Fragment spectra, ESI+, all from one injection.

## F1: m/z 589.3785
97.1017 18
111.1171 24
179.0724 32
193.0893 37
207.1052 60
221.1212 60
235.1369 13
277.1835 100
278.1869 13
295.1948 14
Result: Composition C28H61O8S2+; not identified further. It comes off at 4.7 min.

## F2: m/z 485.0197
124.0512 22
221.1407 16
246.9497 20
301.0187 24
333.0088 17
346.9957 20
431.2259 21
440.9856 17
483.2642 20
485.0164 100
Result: Not annotated. It comes off at 4.5 min.

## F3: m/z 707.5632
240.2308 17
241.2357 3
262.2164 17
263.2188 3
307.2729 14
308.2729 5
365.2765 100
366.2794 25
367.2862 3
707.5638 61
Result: Composition C38H76N4NaO6+; not identified further. Class: Carboxylic acids and derivatives. It comes off at 4.6 min.

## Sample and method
Source: Homo sapiens
Mass spectrometer: maXis
Preparation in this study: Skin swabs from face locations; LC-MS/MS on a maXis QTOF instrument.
Treatment: Colgate facial cleanser
Time: day 14, 88 hours after use
Material: facial skin swab
Study: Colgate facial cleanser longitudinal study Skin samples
Tags: Facial cleanser, skin, temporal
Accession: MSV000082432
